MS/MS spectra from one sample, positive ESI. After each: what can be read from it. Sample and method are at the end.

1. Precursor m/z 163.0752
strong (>30%): 105.034 [C7H5O+ (C3H6O lost)]
medium (5-30%): 100.024 113.964 121.076 122.072 139.982 140.030 145.076 163.075 [precursor]
weak (<5%): 84.960 95.982
Result: The ion is C10H11O2+. Observed at 6.6 min.
Candidates, with the chance of each: 3-hydroxypropyl benzoate, O=C(OCCCO)c1ccccc1 as [M+H-H2O]+, p=0.05 | Benzoylacetone, CC(=O)CC(=O)c1ccccc1 as [M+H]+, p=0.05 | Allyl benzoate, C=CCOC(=O)c1ccccc1 as [M+H]+, p=0.04 | none of these, p=0.86

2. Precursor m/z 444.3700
strong (>30%): 85.029 [C4H5O2+] 149.096 [C10H13O+] 165.092 [C10H13O2+] 444.369 [precursor]
medium (5-30%): 57.070 [C4H9+] 60.081 [C3H10N+] 69.070 [C5H9+] 90.977 95.086 [C7H11+] 123.117 [C9H15+] 145.049 [C6H9O4+] 166.094 199.073 299.163
Result: Level 3: CAR 18:0;O | C25H49NO5 | [M+H]+. The places of the oxygens and of any double bond are not determined. Observed at 6.6 min.

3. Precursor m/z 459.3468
strong (>30%): 95.086 [C7H11+] 109.101 [C8H13+] 121.101 [C9H13+] 147.117 [C11H15+] 149.133 [C11H17+] 177.164 [C13H21+] 187.148 [C14H19+] 201.164 [C15H21+] 203.180 [C15H23+] 441.337 [C29H45O3+ (H2O lost)]
medium (5-30%): 135.117 [C10H15+] 173.133 [C13H17+] 175.148 [C13H19+] 247.169 [C16H23O2+]
Result: Ion C29H47O4+, likely [M+H]+ of C29H46O4; structure open. Observed at 6.6 min.

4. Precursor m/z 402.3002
strong (>30%): 74.060 [C3H8NO+] 92.071 [C3H10NO2+] 283.263 [C18H35O2+]
medium (5-30%): 67.055 [C5H7+] 79.054 [C6H7+] 81.070 [C6H9+] 85.029 [C4H5O2+] 91.054 [C7H7+] 93.070 [C7H9+] 95.086 [C7H11+] 105.070 [C8H9+] 119.085 [C9H11+] 128.070 [C6H10NO2+] 133.102 [C10H13+]
Result: The ion is C25H40NO3+. Observed at 6.6 min.

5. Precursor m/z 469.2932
strong (>30%): 98.984 [H4O4P+] 155.011 [C3H8O5P+]
medium (5-30%): 57.034 [C3H5O+] 57.070 [C4H9+] 69.070 [C5H9+] 83.086 [C6H11+] 97.101 [C7H13+] 173.021 [C3H10O6P+] 229.047 [C6H14O7P+]
weak (<5%): 71.086 [C5H11+] 81.070 [C6H9+] 95.086 [C7H11+]
Result: [M+H]+ of LPG O-16:1, C22H45O8P. Observed at 6.6 min.

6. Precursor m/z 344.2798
strong (>30%): 76.040 [C2H6NO2+]
medium (5-30%): 69.070 [C5H9+] 81.070 [C6H9+] 83.086 [C6H11+] 89.060 93.070 [C7H9+] 95.086 [C7H11+] 97.102 [C7H13+] 109.101 [C8H13+] 121.101 [C9H13+] 129.069 [C10H9+] 135.117 [C10H15+] 164.080 326.269 [C19H36NO3+ (H2O lost)]
Result: The ion is C19H38NO4+. Class: Carboxylic acids and derivatives. Observed at 6.7 min.

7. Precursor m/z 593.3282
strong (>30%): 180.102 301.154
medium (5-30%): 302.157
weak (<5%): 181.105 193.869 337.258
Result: Unknown. Observed at 6.8 min.

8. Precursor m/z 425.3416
strong (>30%): 85.029 [C4H5O2+] 90.977 95.086 [C7H11+] 109.101 [C8H13+] 119.086 [C9H11+] 133.101 [C10H13+] 147.117 [C11H15+] 149.096 [C10H13O+] 161.133 [C12H17+] 173.133 [C13H17+] 175.149 [C13H19+] 177.127 [C12H17O+] 189.164 [C14H21+] 203.144 [C14H19O+]
Result: The ion is C29H45O2+. Observed at 6.8 min.
